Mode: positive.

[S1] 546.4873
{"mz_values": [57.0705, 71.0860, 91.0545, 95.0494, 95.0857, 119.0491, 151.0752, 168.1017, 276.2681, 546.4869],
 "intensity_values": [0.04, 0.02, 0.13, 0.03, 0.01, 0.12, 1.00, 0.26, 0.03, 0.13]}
The ion is C35H64NO3+. Eluted at 10.9 min.
Peak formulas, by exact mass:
- 91.0545 C7H7+
- 119.0491 C8H7O+
- 151.0752 C9H11O2+
- 168.1017 C9H14NO2+
- 546.4869 C35H64NO3+ (precursor)

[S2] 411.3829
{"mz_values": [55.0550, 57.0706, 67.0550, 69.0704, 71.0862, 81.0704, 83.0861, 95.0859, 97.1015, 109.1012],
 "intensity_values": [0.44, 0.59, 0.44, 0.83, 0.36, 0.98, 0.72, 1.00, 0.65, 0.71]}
The ion is C26H51O3+. Eluted at 9.5 min.
Peak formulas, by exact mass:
- 55.0550 C4H7+
- 57.0706 C4H9+
- 67.0550 C5H7+
- 69.0704 C5H9+
- 71.0862 C5H11+
- 81.0704 C6H9+
- 83.0861 C6H11+
- 95.0859 C7H11+
- 97.1015 C7H13+
- 109.1012 C8H13+

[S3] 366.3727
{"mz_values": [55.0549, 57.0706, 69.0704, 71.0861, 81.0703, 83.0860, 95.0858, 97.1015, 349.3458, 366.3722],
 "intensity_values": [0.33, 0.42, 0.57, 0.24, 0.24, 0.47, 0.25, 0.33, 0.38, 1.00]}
The ion is C24H48NO+. Eluted at 9.8 min.
Peak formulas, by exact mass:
- 55.0549 C4H7+
- 57.0706 C4H9+
- 69.0704 C5H9+
- 71.0861 C5H11+
- 81.0703 C6H9+
- 83.0860 C6H11+
- 95.0858 C7H11+
- 97.1015 C7H13+
- 349.3458 C24H45O+ (NH3 lost)
- 366.3722 C24H48NO+ (precursor)

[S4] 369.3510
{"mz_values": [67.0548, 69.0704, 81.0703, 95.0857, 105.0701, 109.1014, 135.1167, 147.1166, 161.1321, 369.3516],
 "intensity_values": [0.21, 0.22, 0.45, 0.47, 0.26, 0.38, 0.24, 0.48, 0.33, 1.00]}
The ion is C27H45+. Eluted at 10.4 min.
Peak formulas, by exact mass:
- 67.0548 C5H7+
- 69.0704 C5H9+
- 81.0703 C6H9+
- 95.0857 C7H11+
- 105.0701 C8H9+
- 109.1014 C8H13+
- 135.1167 C10H15+
- 147.1166 C11H15+
- 161.1321 C12H17+
- 369.3516 C27H45+ (precursor)

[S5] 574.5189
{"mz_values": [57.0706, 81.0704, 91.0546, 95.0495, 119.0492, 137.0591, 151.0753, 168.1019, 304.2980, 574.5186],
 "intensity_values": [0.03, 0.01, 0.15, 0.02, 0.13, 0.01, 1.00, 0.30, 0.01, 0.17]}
Formula C37H67NO3 ([M+H]+), rings plus double bonds: 5. No structure assigned. Eluted at 11.6 min.
Peak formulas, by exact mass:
- 91.0546 C7H7+
- 119.0492 C8H7O+
- 151.0753 C9H11O2+
- 168.1019 C9H14NO2+
- 574.5186 C37H68NO3+ (precursor)

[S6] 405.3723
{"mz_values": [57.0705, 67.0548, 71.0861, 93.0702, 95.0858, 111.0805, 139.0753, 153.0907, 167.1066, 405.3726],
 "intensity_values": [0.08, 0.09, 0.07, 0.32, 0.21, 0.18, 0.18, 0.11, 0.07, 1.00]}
Precursor ion composition C27H49O2+; no structure assigned. Eluted at 10.2 min.
Peak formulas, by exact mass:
- 57.0705 C4H9+
- 67.0548 C5H7+
- 71.0861 C5H11+
- 93.0702 C7H9+
- 95.0858 C7H11+
- 111.0805 C7H11O+
- 139.0753 C8H11O2+
- 153.0907 C9H13O2+
- 167.1066 C10H15O2+
- 405.3726 C27H49O2+ (precursor)

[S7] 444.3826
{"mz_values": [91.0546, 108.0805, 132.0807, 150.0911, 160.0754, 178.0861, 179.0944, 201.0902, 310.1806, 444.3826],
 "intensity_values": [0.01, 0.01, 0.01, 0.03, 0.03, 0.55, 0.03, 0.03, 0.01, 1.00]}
Best formula C29H49NO2 as [M+H]+; not identified further. Eluted at 11.0 min.
Peak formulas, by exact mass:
- 150.0911 C9H12NO+
- 160.0754 C10H10NO+
- 178.0861 C10H12NO2+
- 444.3826 C29H50NO2+ (precursor)

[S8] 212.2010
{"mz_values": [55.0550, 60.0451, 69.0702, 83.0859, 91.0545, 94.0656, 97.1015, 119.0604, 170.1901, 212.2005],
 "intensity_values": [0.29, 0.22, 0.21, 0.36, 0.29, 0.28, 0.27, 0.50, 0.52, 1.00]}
The ion is C13H26NO+. Eluted at 12.1 min.
Peak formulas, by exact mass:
- 55.0550 C4H7+
- 60.0451 C2H6NO+
- 69.0702 C5H9+
- 83.0859 C6H11+
- 91.0545 C7H7+
- 94.0656 C6H8N+
- 97.1015 C7H13+
- 170.1901 C11H24N+ (C2H2O lost)
- 212.2005 C13H26NO+ (precursor)
Chance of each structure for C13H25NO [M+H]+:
- N-[(E)-undec-2-enyl]acetamide, CCCCCCCCC=CCNC(C)=O (13%)
- something else (87%)

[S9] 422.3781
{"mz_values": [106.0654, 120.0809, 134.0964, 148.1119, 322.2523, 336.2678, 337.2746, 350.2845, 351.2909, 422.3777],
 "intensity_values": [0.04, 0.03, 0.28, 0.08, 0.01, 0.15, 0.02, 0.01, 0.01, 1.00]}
Likely formula C30H47N ([M+H]+, ion C30H48N+). Eluted at 10.3 min.
Peak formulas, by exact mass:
- 106.0654 C7H8N+
- 120.0809 C8H10N+
- 134.0964 C9H12N+
- 148.1119 C10H14N+
- 322.2523 C23H32N+
- 336.2678 C24H34N+ (C6H14 lost)
- 350.2845 C25H36N+ (C5H12 lost)
- 422.3777 C30H48N+ (precursor)

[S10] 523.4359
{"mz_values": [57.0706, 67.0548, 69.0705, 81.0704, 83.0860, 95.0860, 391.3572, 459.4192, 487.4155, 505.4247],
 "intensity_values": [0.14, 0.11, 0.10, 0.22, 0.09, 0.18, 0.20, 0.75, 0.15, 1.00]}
Ion formula probably C32H59O5+. Eluted at 9.4 min.
Peak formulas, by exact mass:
- 57.0706 C4H9+
- 67.0548 C5H7+
- 69.0705 C5H9+
- 81.0704 C6H9+
- 83.0860 C6H11+
- 95.0860 C7H11+
- 391.3572 C26H47O2+
- 459.4192 C31H55O2+ (CH2O2 + H2O lost)
- 487.4155 C32H55O3+ (2 H2O lost)
- 505.4247 C32H57O4+ (H2O lost)

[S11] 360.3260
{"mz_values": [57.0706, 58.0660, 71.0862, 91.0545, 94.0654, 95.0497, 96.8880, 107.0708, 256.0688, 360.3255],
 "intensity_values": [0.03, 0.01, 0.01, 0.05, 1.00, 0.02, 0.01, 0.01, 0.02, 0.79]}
Likely formula C24H41NO ([M+H]+, ion C24H42NO+). Eluted at 9.4 min.
Peak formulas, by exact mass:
- 91.0545 C7H7+
- 94.0654 C6H8N+
- 360.3255 C24H42NO+ (precursor)
Chance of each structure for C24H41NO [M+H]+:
- N-phenyloctadecanamide, CCCCCCCCCCCCCCCCCC(=O)Nc1ccccc1 (22%)
- N,N-bis(prop-1-ynyl)octadecanamide, CC#CN(C#CC)C(=O)CCCCCCCCCCCCCCCCC (6%)
- something else (72%)

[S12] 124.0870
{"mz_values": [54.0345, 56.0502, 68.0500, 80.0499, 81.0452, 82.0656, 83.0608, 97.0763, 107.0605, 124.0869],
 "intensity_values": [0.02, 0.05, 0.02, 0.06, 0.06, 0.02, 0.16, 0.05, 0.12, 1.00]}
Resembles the [M+H]+ spectrum of 5-methylcytosine (Cc1cnc(=O)[nH]c1N, m/z 126.0662); the precursor differs by +CH2 -O. So [M+H]+ of C6H9N3. The scaffold is a hypothesis. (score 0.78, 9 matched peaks). Eluted at 10.9 min.
Peak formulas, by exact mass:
- 54.0345 C3H4N+ (C3H6N2 lost)
- 56.0502 C3H6N+ (C3H4N2 lost)
- 80.0499 C5H6N+ (CH4N2 lost)
- 81.0452 C4H5N2+ (C2H5N lost)
- 83.0608 C4H7N2+ (C2H3N lost)
- 107.0605 C6H7N2+ (NH3 lost)
- 124.0869 C6H10N3+ (precursor)

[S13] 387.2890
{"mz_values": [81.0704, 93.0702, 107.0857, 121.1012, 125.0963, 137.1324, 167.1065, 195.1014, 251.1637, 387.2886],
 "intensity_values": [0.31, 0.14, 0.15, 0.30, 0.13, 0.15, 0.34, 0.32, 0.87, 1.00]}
The ion is C25H39O3+. Eluted at 8.9 min.
Peak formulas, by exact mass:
- 81.0704 C6H9+
- 93.0702 C7H9+
- 107.0857 C8H11+
- 121.1012 C9H13+
- 125.0963 C8H13O+
- 137.1324 C10H17+
- 167.1065 C10H15O2+
- 195.1014 C11H15O3+
- 251.1637 C15H23O3+
- 387.2886 C25H39O3+ (precursor)

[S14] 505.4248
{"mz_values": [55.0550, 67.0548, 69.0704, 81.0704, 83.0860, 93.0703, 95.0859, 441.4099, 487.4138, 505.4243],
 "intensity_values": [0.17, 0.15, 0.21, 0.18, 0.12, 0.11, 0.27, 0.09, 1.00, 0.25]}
Ion formula probably C32H57O4+. Eluted at 9.6 min.
Peak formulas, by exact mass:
- 55.0550 C4H7+
- 67.0548 C5H7+
- 69.0704 C5H9+
- 81.0704 C6H9+
- 83.0860 C6H11+
- 93.0703 C7H9+
- 95.0859 C7H11+
- 441.4099 C31H53O+ (CH2O2 + H2O lost)
- 487.4138 C32H55O3+ (H2O lost)
- 505.4243 C32H57O4+ (precursor)

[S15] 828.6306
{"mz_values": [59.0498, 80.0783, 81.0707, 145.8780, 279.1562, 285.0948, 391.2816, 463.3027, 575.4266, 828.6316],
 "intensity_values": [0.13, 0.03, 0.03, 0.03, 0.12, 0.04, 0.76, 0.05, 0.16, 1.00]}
Unassigned. Eluted at 11.8 min.

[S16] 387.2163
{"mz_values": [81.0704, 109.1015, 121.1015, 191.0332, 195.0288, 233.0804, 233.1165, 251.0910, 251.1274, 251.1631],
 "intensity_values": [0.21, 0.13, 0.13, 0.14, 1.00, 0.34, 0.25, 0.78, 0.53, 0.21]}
Likely formula C23H30O5 ([M+H]+, ion C23H31O5+). Likely class: Benzopyrans. Eluted at 9.1 min.
Peak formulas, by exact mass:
- 81.0704 C6H9+
- 109.1015 C8H13+
- 121.1015 C9H13+
- 191.0332 C10H7O4+
- 195.0288 C9H7O5+
- 233.0804 C13H13O4+
- 233.1165 C14H17O3+
- 251.0910 C13H15O5+
- 251.1274 C14H19O4+
Chance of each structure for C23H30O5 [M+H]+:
- CC(C)CC(=O)c1c(O)c(C=O)c(O)c2c1OC1(C)C(C2)CC2(C(C)C)CC21 (6%)
- euglobal IIC, CC(C)CC(=O)c1c(O)c(C=O)c2c(c1O)CC1CC(C(C)C)C=CC1(C)O2 (5%)
- euglobal T1, CC(C)CC(=O)c1c(O)c(C=O)c(O)c2c1OC1(C)C=CC(C(C)C)CC1C2 (4%)
- Euglobal Ib, CC(C)CC1CC2(CCC3(C(C)C)CC23)Oc2c(C=O)c(O)c(C=O)c(O)c21 (4%)
- Euglobal G3, CC(C)CC(=O)c1c(O)c(C=O)c2c(c1O)CCC1(CCC3CC1C3(C)C)O2 (3%)
- something else (78%)

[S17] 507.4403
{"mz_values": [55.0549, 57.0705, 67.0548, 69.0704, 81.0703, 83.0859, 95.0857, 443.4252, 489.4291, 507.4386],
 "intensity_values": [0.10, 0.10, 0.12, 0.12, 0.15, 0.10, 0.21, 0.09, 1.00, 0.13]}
The ion is C32H59O4+. Eluted at 10.0 min.
Peak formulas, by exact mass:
- 55.0549 C4H7+
- 57.0705 C4H9+
- 67.0548 C5H7+
- 69.0704 C5H9+
- 81.0703 C6H9+
- 83.0859 C6H11+
- 95.0857 C7H11+
- 443.4252 C31H55O+ (CH2O2 + H2O lost)
- 489.4291 C32H57O3+ (H2O lost)
- 507.4386 C32H59O4+ (precursor)

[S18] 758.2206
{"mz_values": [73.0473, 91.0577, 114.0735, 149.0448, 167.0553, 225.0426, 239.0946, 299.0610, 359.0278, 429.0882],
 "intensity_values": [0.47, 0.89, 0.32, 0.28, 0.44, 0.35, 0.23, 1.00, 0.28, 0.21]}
Unassigned. Eluted at 10.6 min.

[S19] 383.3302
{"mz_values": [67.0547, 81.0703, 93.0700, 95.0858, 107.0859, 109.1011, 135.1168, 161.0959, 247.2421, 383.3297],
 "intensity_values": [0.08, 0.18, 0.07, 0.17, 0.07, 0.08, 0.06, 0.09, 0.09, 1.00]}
Likely formula C27H42O ([M+H]+, ion C27H43O+). Likely class: Steroids and steroid derivatives. Eluted at 10.0 min.
Peak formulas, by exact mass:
- 67.0547 C5H7+
- 81.0703 C6H9+
- 93.0700 C7H9+
- 95.0858 C7H11+
- 107.0859 C8H11+
- 109.1011 C8H13+
- 135.1168 C10H15+
- 161.0959 C11H13O+
- 247.2421 C18H31+
- 383.3297 C27H43O+ (precursor)
Chance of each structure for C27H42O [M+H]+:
- 3,5-cholestadien-7-one, CC(C)CCCC(C)C1CCC2C3C(=O)C=C4C=CCCC4(C)C3CCC12C (20%)
- CC(C)CCCC(C)C1CCC2C3=CC=C4CC(=O)CCC4(C)C3CCC21C (18%)
- something else (62%)

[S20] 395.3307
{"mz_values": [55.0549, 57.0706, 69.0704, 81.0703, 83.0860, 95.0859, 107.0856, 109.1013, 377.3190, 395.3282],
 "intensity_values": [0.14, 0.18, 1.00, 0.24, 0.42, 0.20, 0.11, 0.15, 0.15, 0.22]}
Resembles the [M+H]+ spectrum of ergocalciferol (C=C1CCC(O)CC1=CC=C1CCCC2(C)C1CCC2C(C)C=CC(C)C(C)C, m/z 397.3465); the precursor differs by -H2. That gives C28H42O ([M+H]+). Probably two fewer hydrogens (one more ring or double bond); the site is not known. The scaffold is a hypothesis. Eluted at 8.9 min.
Peak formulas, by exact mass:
- 55.0549 C4H7+
- 57.0706 C4H9+
- 69.0704 C5H9+
- 81.0703 C6H9+
- 83.0860 C6H11+
- 95.0859 C7H11+
- 107.0856 C8H11+
- 109.1013 C8H13+
- 377.3190 C28H41+ (H2O lost)
- 395.3282 C28H43O+ (precursor)

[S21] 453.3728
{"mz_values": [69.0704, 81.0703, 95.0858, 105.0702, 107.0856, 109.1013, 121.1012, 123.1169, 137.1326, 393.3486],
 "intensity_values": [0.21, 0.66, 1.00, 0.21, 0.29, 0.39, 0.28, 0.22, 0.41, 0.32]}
The ion is C31H49O2+. Eluted at 9.1 min.
Peak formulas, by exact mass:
- 69.0704 C5H9+
- 81.0703 C6H9+
- 95.0858 C7H11+
- 105.0702 C8H9+
- 107.0856 C8H11+
- 109.1013 C8H13+
- 121.1012 C9H13+
- 123.1169 C9H15+
- 137.1326 C10H17+

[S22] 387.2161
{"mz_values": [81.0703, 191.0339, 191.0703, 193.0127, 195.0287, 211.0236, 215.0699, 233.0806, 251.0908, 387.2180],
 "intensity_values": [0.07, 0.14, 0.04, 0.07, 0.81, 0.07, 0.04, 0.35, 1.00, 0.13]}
Likely formula C23H30O5 ([M+H]+, ion C23H31O5+). Eluted at 9.4 min.
Peak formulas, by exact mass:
- 81.0703 C6H9+
- 191.0339 C10H7O4+
- 191.0703 C11H11O3+
- 193.0127 C9H5O5+
- 195.0287 C9H7O5+
- 215.0699 C13H11O3+
- 233.0806 C13H13O4+
- 251.0908 C13H15O5+
- 387.2180 C23H31O5+ (precursor)
Chance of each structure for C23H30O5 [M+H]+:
- CC(C)CC(=O)c1c(O)c(C=O)c(O)c2c1OC1(C)C(C2)CC2(C(C)C)CC21 (6%)
- euglobal IIC, CC(C)CC(=O)c1c(O)c(C=O)c2c(c1O)CC1CC(C(C)C)C=CC1(C)O2 (5%)
- euglobal T1, CC(C)CC(=O)c1c(O)c(C=O)c(O)c2c1OC1(C)C=CC(C(C)C)CC1C2 (4%)
- Euglobal Ib, CC(C)CC1CC2(CCC3(C(C)C)CC23)Oc2c(C=O)c(O)c(C=O)c(O)c21 (4%)
- Euglobal G3, CC(C)CC(=O)c1c(O)c(C=O)c2c(c1O)CCC1(CCC3CC1C3(C)C)O2 (3%)
- something else (78%)

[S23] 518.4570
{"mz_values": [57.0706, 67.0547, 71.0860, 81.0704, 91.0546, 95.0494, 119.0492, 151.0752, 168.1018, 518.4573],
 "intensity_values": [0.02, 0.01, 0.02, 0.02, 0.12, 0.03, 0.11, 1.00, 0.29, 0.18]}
The ion is C33H60NO3+. Eluted at 10.3 min.
Peak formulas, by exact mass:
- 91.0546 C7H7+
- 119.0492 C8H7O+
- 151.0752 C9H11O2+
- 168.1018 C9H14NO2+
- 518.4573 C33H60NO3+ (precursor)

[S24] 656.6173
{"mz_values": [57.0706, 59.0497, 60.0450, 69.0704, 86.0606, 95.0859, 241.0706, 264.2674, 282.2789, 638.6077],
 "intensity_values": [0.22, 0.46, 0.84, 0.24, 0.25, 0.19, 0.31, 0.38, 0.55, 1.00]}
Likely formula C40H81NO5 ([M+H]+, ion C40H82NO5+). Likely class: Sphingolipids. Eluted at 10.0 min.
Peak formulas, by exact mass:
- 57.0706 C4H9+
- 59.0497 C3H7O+
- 60.0450 C2H6NO+
- 69.0704 C5H9+
- 86.0606 C4H8NO+
- 95.0859 C7H11+
- 282.2789 C18H36NO+
- 638.6077 C40H80NO4+ (H2O lost)

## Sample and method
Instrument: Q Exactive Plus
Preparation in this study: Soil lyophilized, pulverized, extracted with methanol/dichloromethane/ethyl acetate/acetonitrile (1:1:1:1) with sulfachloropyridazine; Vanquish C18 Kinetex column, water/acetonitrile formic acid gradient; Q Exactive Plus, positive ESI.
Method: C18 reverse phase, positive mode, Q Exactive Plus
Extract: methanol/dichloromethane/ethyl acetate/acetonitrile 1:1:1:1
Material: backyard soil
State: CA
Setting: city: Ladera Ranch
Data set: Universtiy of Oklahoma USA soils 2019
Keywords: soil, citizen science
Repository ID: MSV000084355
